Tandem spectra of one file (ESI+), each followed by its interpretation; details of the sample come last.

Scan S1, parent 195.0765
strong (>30%): 163.0869 177.0665 [C9H9N2O2+ (loss of H2O)] 195.0780 [C9H11N2O3+ precursor]
medium (5-30%): 93.0702 [C7H9+ (loss of C2H2N2O3)] 107.0858 [C8H11+ (loss of CN2O3)] 121.1010 135.0449 [C8H7O2+ (loss of CH4N2O)] 135.0807 149.0593 149.0958
Result: C9H11N2O3+; most likely C9H10N2O3 as [M+H]+. No structure assigned. Observed at 151 s.

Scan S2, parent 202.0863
strong (>30%): 160.0758 [C10H10NO+ (loss of C2H2O)]
medium (5-30%): 142.0322 143.0730 170.0602 [C11H8NO+ (loss of CH4O)] 202.0862 [C12H12NO2+ precursor]
weak (<5%): 84.0449 115.0758 142.0654 142.0861 145.0526
Result: Composition C12H12NO2+; not identified further. Likely class: Indoles and derivatives. Observed at 159 s.

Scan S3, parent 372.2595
strong (>30%): 74.0970 89.0603 [C4H9O2+] 133.0860 [C6H13O3+]
medium (5-30%): 70.0657 87.0443 [C4H7O2+] 101.0601 [C5H9O2+] 124.1121 177.1121 [C8H17O4+ (loss of C8H21NO4)] 218.2405 327.2014 [C14H31O8+ (loss of C2H7N)]
Result: Composition C16H38NO8+; not identified further. Likely class: Organooxygen compounds. Observed at 147 s.

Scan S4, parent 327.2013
strong (>30%): 89.0602 [C4H9O2+] 133.0860 [C6H13O3+ (loss of C8H18O5)]
medium (5-30%): 87.0445 [C4H7O2+] 124.0757 327.2008 [C14H31O8+ precursor]
weak (<5%): 74.0971 147.0802 175.0751 217.0856 218.8983
Result: C14H30O8, seen as [M+H]+; assigned to heptaethylene glycol, OCCOCCOCCOCCOCCOCCOCCO. Likely class: Organooxygen compounds. Observed at 153 s.
Ranked candidates for C14H30O8 [M+H]+: heptaethylene glycol, OCCOCCOCCOCCOCCOCCOCCO, p=1.00; not listed, p=0.00

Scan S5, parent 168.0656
strong (>30%): 69.0705 [C5H9+ (loss of C3HNO3)] 140.0706 [C7H10NO2+ (loss of CO)]
medium (5-30%): 70.0658 [C4H8N+ (loss of C4H2O3)] 95.0495 [C6H7O+ (loss of C2H3NO2)] 97.0653 [C6H9O+ (loss of C2HNO2)] 112.0760 [C6H10NO+ (loss of C2O2)] 116.9665 139.9822 144.9612 168.0657 [C8H10NO3+ precursor]
Result: Composition C8H10NO3+; not identified further. Observed at 179 s.

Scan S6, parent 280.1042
strong (>30%): 136.0619 [C5H6N5+ (loss of C6H8O4)] 188.0568 [C8H6N5O+ (loss of C3H8O3)] 220.0827 [C9H10N5O2+ (loss of C2H4O2)] 280.1048 [C11H14N5O4+ precursor]
medium (5-30%): 113.0236 [C5H5O3+ (loss of C6H9N5O)] 206.0671 [C8H8N5O2+ (loss of C3H6O2)] 248.0759
weak (<5%): 160.0622 248.1248 262.1443
Result: C11H14N5O4+; most likely C11H13N5O4 as [M+H]+. No structure assigned. Likely class: Carboxylic acids and derivatives. Observed at 145 s.
Ranked candidates for C11H13N5O4 [M+H]+: COC(=O)CC(Nc1ncnc2nc[nH]c12)C(=O)OC (in silico), p=0.17; not listed, p=0.83

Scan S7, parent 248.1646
strong (>30%): 248.1649 [C15H22NO2+ precursor]
medium (5-30%): 60.0814 [C3H10N+ (loss of C12H12O2)] 129.0700 [C10H9+ (loss of C5H13NO2)] 147.0805 [C10H11O+ (loss of C5H11NO)] 174.1278 [C12H16N+ (loss of C3H6O2)]
weak (<5%): 115.0545 [C9H7+ (loss of C6H15NO2)] 147.1166 [C11H15+ (loss of C4H7NO2)] 149.0708 203.0816 216.1023
Result: Composition C15H22NO2+; not identified further. Observed at 166 s.

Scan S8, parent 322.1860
strong (>30%): 74.0970 [C4H12N+]
medium (5-30%): 57.0705 [C4H9+]
weak (<5%): 124.0761 138.1280 204.1013 220.0980 222.1489 248.1651 290.1063 304.1221
Result: Composition C14H28NO7+; not identified further. This ion alone may not settle the call. Observed at 158 s.

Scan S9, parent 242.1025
strong (>30%): 154.0863 [C8H12NO2+ (loss of C3H4O3)] 182.0813 [C9H12NO3+ (loss of C2H4O2)] 210.0762 [C10H12NO4+ (loss of CH4O)]
medium (5-30%): 108.0452 [C6H6NO+ (loss of C5H10O4)] 122.0603 [C7H8NO+ (loss of C4H8O4)] 140.0706 [C7H10NO2+ (loss of C4H6O3)] 150.0546 [C8H8NO2+ (loss of C3H8O3)] 160.1081 168.0657 [C8H10NO3+ (loss of C3H6O2)] 210.1099
Result: C11H16NO5+; most likely C11H15NO5 as [M+H]+. No structure assigned. Observed at 187 s.

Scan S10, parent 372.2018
strong (>30%): 74.0970 [C4H12N+]
medium (5-30%): 57.0706 [C4H9+] 69.0704 [C5H9+] 70.0657 [C4H8N+] 88.0398 [C3H6NO2+] 95.0495 [C6H7O+] 101.0600 [C5H9O2+] 119.0860 [C9H11+] 130.0866 [C6H12NO2+] 354.1934
Result: Best ion formula, uncertain: C18H30NO7+. Observed at 182 s.

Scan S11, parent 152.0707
strong (>30%): 124.0759 [C7H10NO+ (loss of CO)] 152.0706 [C8H10NO2+ precursor]
medium (5-30%): 81.0704 [C6H9+ (loss of C2HNO2)] 96.0812 [C6H10N+ (loss of C2O2)] 110.0602 [C6H8NO+ (loss of C2H2O)]
weak (<5%): 79.0547 106.0654 138.0192
Result: Composition C8H10NO2+; not identified further. Observed at 175 s.

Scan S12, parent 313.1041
strong (>30%): 120.0446 [C7H6NO+ (loss of C7H7N5O2)] 176.0568 [C7H6N5O+ (loss of C7H7NO2)] 295.0934 313.1035 [C14H13N6O3+ precursor]
medium (5-30%): 108.0561 [C5H6N3+] 124.0761 156.1022 165.1389 218.1245 267.1691
Result: C14H12N6O3, seen as [M+H]+; assigned to Pteroic acid, Nc1nc(O)c2nc(CNc3ccc(C(=O)O)cc3)cnc2n1. Observed at 174 s.
Ranked candidates for C14H12N6O3 [M+H]+: Pteroic acid, Nc1nc(O)c2nc(CNc3ccc(C(=O)O)cc3)cnc2n1, p=0.96; not listed, p=0.04

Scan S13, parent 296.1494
strong (>30%): 149.0962 [C10H13O+ (loss of C5H9NO4)] 165.0911 [C10H13O2+ (loss of C5H9NO3)] 250.1436 [C14H20NO3+ (loss of CH2O2)] 296.1510 [C15H22NO5+ precursor]
medium (5-30%): 74.0242 [C2H4NO2+] 74.0971 [C4H12N+] 191.1059 192.1021 [C11H14NO2+ (loss of C4H8O3)] 208.1337 [C12H18NO2+ (loss of C3H4O3)] 222.1489 [C13H20NO2+ (loss of C2H2O3)]
Result: C15H22NO5+; most likely C15H21NO5 as [M+H]+. No structure assigned. Observed at 145 s.

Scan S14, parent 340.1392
strong (>30%): 74.0970 [C4H12N+] 262.1085 [C14H16NO4+ (loss of C2H6O3)] 280.1549 308.1866 322.1300 [C16H20NO6+ (loss of H2O)] 340.1373 [C16H22NO7+ precursor]
medium (5-30%): 88.0400 [C3H6NO2+] 202.0865 [C12H12NO2+ (loss of C4H10O5)] 290.1020 308.1138 [C15H18NO6+ (loss of CH4O)]
Result: C16H22NO7+; most likely C16H21NO7 as [M+H]+. No structure assigned. Observed at 179 s.

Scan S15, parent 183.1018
strong (>30%): 95.0496 [C6H7O+ (loss of C4H8O2)] 95.0859 [C7H11+ (loss of C3H4O3)] 119.0859 [C9H11+ (loss of CH2O2 + H2O)] 123.0445 [C7H7O2+ (loss of C3H8O)] 123.0806 [C8H11O+ (loss of C2H4O2)] 137.0964 [C9H13O+ (loss of CH2O2)] 147.0806 [C10H11O+ (loss of 2 H2O)] 151.0393 165.0911 [C10H13O2+ (loss of H2O)] 183.1014 [C10H15O3+ precursor]
Result: Composition C10H15O3+; not identified further. Observed at 188 s.

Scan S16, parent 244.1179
strong (>30%): 57.0342 [C3H5O+ (loss of C8H13NO4)] 83.0497 [C5H7O+ (loss of C6H11NO4)] 102.0555 [C4H8NO2+ (loss of C7H10O3)] 110.0601 [C6H8NO+ (loss of C5H10O4)] 111.0443 [C6H7O2+ (loss of C5H11NO3)] 218.0552
medium (5-30%): 82.0657 [C5H8N+ (loss of C6H10O5)] 125.0597 [C7H9O2+ (loss of C4H9NO3)] 143.0702 [C7H11O3+ (loss of C4H7NO2)] 212.0919 [C10H14NO4+ (loss of CH4O)]
Result: Composition C11H18NO5+; not identified further. Observed at 164 s.

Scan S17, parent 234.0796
strong (>30%): 84.0450 [C4H6NO+ (loss of C5H10O3S)] 142.0323 [C6H8NOS+ (loss of C3H8O3)]
medium (5-30%): 71.0498 [C4H7O+ (loss of C5H9NO3S)] 86.9905 [C3H3OS+ (loss of C6H13NO3)] 97.0110 [C5H5S+ (loss of C4H11NO4)] 114.0378 [C5H8NS+ (loss of C4H8O4)] 116.0709 [C5H10NO2+ (loss of C4H6O2S)] 131.0163 [C5H7O2S+ (loss of C4H9NO2)] 217.0527 [C9H13O4S+ (loss of NH3)] 234.0792 [C9H16NO4S+ precursor]
Result: C9H16NO4S+; most likely C9H15NO4S as [M+H]+. No structure assigned. Likely class: Carboxylic acids and derivatives. Observed at 186 s.

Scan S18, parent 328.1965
strong (>30%): 59.0498 [C3H7O+] 89.0602 [C4H9O2+] 117.0549 [C5H9O3+]
medium (5-30%): 74.0971 133.0860 [C6H13O3+ (loss of C7H17NO5)] 222.1124
weak (<5%): 70.0658 161.0808 [C7H13O4+ (loss of C6H17NO4)] 220.0897 269.1499
Result: C13H30NO8+; most likely C13H26O8 as [M+NH4]+. No structure assigned. Likely class: Carboxylic acids and derivatives. Observed at 177 s.
Ranked candidates for C13H26O8 [M+NH4]+: COC(=O)COCCOCCOCCOCCOCCO, p=0.23; not listed, p=0.77

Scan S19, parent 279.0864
strong (>30%): 111.0444 [C6H7O2+ (loss of C8H8O4)] 191.0700 [C11H11O3+ (loss of C3H4O3)] 219.0650 [C12H11O4+ (loss of C2H4O2)] 221.0445 [C11H9O5+ (loss of C3H6O)] 247.1078 279.0868 [C14H15O6+ precursor]
medium (5-30%): 69.0341 [C4H5O+] 203.1184 229.0976 261.0765 [C14H13O5+ (loss of H2O)]
Result: Composition C14H15O6+; not identified further. Observed at 153 s.

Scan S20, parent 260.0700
strong (>30%): 95.0609 [C5H7N2+ (loss of C4H7NO4S)] 111.0556 [C5H7N2O+ (loss of C4H7NO3S)] 200.0490 [C7H10N3O2S+ (loss of C2H4O2)] 260.0699 [C9H14N3O4S+ precursor]
medium (5-30%): 54.0345 [C3H4N+] 59.0611 [C2H7N2+] 102.0555 [C4H8NO2+ (loss of C5H6N2O2S)] 109.0764 [C6H9N2+ (loss of C3H5NO4S)] 136.0869 [C7H10N3+ (loss of C2H4O4S)] 152.0820 [C7H10N3O+ (loss of C2H4O3S)]
Result: C9H14N3O4S+; most likely C9H13N3O4S as [M+H]+. No structure assigned. Likely class: Carboxylic acids and derivatives. Observed at 158 s.

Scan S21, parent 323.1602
strong (>30%): 120.0810 [C8H10N+] 180.1019 [C10H14NO2+ (loss of C6H9NO3)]
medium (5-30%): 84.0449 [C4H6NO+] 121.0650 [C8H9O+] 144.0656 [C6H10NO3+ (loss of C10H13NO2)] 163.0751 [C10H11O2+ (loss of C6H12N2O3)] 186.0918 [C12H12NO+ (loss of C4H11NO4)] 246.1123 [C14H16NO3+ (loss of C2H7NO2)] 323.1596 [C16H23N2O5+ precursor]
weak (<5%): 306.1329
Result: Composition C16H23N2O5+; not identified further. Likely class: Carboxylic acids and derivatives. Observed at 193 s.

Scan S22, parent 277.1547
strong (>30%): 120.0811 [C8H10N+ (loss of C7H11NO3)] 130.0865 [C6H12NO2+ (loss of C9H9NO)]
medium (5-30%): 70.0658 [C4H8N+] 150.0777 157.1012 [C12H13+ (loss of C3H8N2O3)] 189.0910 [C12H13O2+ (loss of C3H8N2O)] 277.1541 [C15H21N2O3+ precursor]
weak (<5%): 218.7859 245.0921 245.1284 [C14H17N2O2+ (loss of CH4O)]
Result: Composition C15H21N2O3+; not identified further. Likely class: Carboxylic acids and derivatives. Observed at 179 s.

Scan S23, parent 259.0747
strong (>30%): 142.0321 [C6H8NOS+ (loss of C4H7NO3)]
medium (5-30%): 80.0502 [C5H6N+ (loss of C5H9NO4S)] 114.0374 [C5H8NS+ (loss of C5H7NO4)] 170.0269 [C7H8NO2S+ (loss of C3H7NO2)]
weak (<5%): 74.0064 121.1013 199.0532 213.0708 227.0478 259.0728 [C10H15N2O4S+ precursor]
Result: C10H15N2O4S+; most likely C10H14N2O4S as [M+H]+. No structure assigned. Likely class: Carboxylic acids and derivatives. Observed at 164 s.

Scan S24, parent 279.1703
strong (>30%): 72.0814 [C4H10N+] 120.0811 [C8H10N+ (loss of C7H13NO3)] 180.1017 [C10H14NO2+ (loss of C5H9NO)]
medium (5-30%): 145.1012 [C11H13+ (loss of C4H10N2O3)] 159.0809 [C11H11O+ (loss of C4H12N2O2)] 173.0959 [C12H13O+ (loss of C3H10N2O2)] 191.1054 218.0822 247.1074 279.1711 [C15H23N2O3+ precursor]
Result: C15H23N2O3+; most likely C15H22N2O3 as [M+H]+. No structure assigned. Likely class: Carboxylic acids and derivatives. Observed at 195 s.
Ranked candidates for C15H22N2O3 [M+H]+: COC(=O)C(Cc1ccccc1)NC(=O)C(N)C(C)C, p=0.39; 2-[(3-amino-4-methylpentanoyl)amino]-3-phenylpropanoic acid, CC(C)C(N)CC(=O)NC(Cc1ccccc1)C(=O)O, p=0.03; 2-(3-aminohexanoylamino)-3-phenylpropanoic acid, CCCC(N)CC(=O)NC(Cc1ccccc1)C(=O)O, p=0.03; not listed, p=0.55

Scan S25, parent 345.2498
strong (>30%): 114.0665 [C4H8N3O+] 345.2501 [C16H33N4O4+ precursor]
medium (5-30%): 84.0563 [C3H6N3+] 208.1448 226.1554 [C11H20N3O2+ (loss of C5H13NO2)] 327.2391 [C16H31N4O3+ (loss of H2O)]
weak (<5%): 96.0562 [C4H6N3+] 243.1812 261.1918 309.2282
Result: C16H33N4O4+; most likely C16H32N4O4 as [M+H]+. No structure assigned. Observed at 180 s.

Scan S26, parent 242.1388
strong (>30%): 150.0914 [C9H12NO+ (loss of C3H8O3)] 224.1282 [C12H18NO3+ (loss of H2O)] 242.1395 [C12H20NO4+ precursor]
medium (5-30%): 122.0967 [C8H12N+ (loss of C4H8O4)] 138.0914 [C8H12NO+ (loss of C4H8O3)] 164.1072 [C10H14NO+ (loss of C2H6O3)] 166.0863 [C9H12NO2+ (loss of C3H8O2)] 168.1014 [C9H14NO2+ (loss of C3H6O2)] 192.1020 [C11H14NO2+ (loss of CH6O2)] 210.1123 [C11H16NO3+ (loss of CH4O)]
Result: C12H20NO4+; most likely C12H19NO4 as [M+H]+. No structure assigned. Observed at 198 s.

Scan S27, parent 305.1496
strong (>30%): 150.0550 [C8H8NO2+ (loss of C8H13NO2)] 305.1496 [C16H21N2O4+ precursor]
medium (5-30%): 124.0759 [C7H10NO+ (loss of C9H11NO3)] 182.0813 [C9H12NO3+ (loss of C7H9NO)] 199.0749 [C13H11O2+ (loss of C3H10N2O2)] 213.0913 [C14H13O2+ (loss of C2H8N2O2)] 245.1302 259.0990 273.1223 287.1364
Result: Composition C16H21N2O4+; not identified further. This ion alone may not settle the call. Observed at 193 s.

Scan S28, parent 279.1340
strong (>30%): 111.0443 [C6H7O2+ (loss of C8H12N2O2)] 203.1180 [C12H15N2O+ (loss of C2H4O3)] 219.0653 [C12H11O4+ (loss of C2H8N2)] 247.1077 [C13H15N2O3+ (loss of CH4O)] 279.1340 [C14H19N2O4+ precursor]
medium (5-30%): 188.0937 191.0694 221.0444 229.0974 [C13H13N2O2+ (loss of CH6O2)] 261.1233 [C14H17N2O3+ (loss of H2O)]
Result: Composition C14H19N2O4+; not identified further. Observed at 152 s.

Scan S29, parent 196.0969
strong (>30%): 164.0707 [C9H10NO2+ (loss of CH4O)] 196.0967 [C10H14NO3+ precursor]
medium (5-30%): 108.0808 [C7H10N+ (loss of C3H4O3)] 122.0601 [C7H8NO+ (loss of C3H6O2)] 123.0682 [C7H9NO+•] 136.0388 [C7H6NO2+ (loss of C3H8O)] 136.0755 [C8H10NO+ (loss of C2H4O2)] 172.9921
weak (<5%): 94.0655 [C6H8N+ (loss of C4H6O3)] 178.0866 [C10H12NO2+ (loss of H2O)]
Result: Composition C10H14NO3+; not identified further. Observed at 181 s.

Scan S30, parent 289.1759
strong (>30%): 84.0450 [C4H6NO+] 86.0970 [C5H12N+] 146.1176 [C7H16NO2+ (loss of C6H9NO3)]
medium (5-30%): 88.0762 [C4H10NO+] 144.0656 [C6H10NO3+ (loss of C7H15NO2)] 212.1285 [C11H18NO3+ (loss of C2H7NO2)] 257.1286 272.1493 [C13H22NO5+ (loss of NH3)]
weak (<5%): 69.0706 116.0709 [C5H10NO2+ (loss of C8H15NO3)]
Result: C13H25N2O5+; most likely C13H24N2O5 as [M+H]+. No structure assigned. Likely class: Carboxylic acids and derivatives. Observed at 168 s.
Ranked candidates for C13H24N2O5 [M+H]+: COC(=O)C(N)CCC(=O)NC(CC(C)C)C(=O)OC (in silico), p=0.13; not listed, p=0.87

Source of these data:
Source given for the study: environmental samples
Acquired on: Q Exactive HF
Preparation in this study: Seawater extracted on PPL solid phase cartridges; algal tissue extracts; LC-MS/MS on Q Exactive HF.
This injection: material: seawater dissolved organic matter; setting: kelp forest site 1; water position: Mid_water; extract: PPL solid phase extraction
Study: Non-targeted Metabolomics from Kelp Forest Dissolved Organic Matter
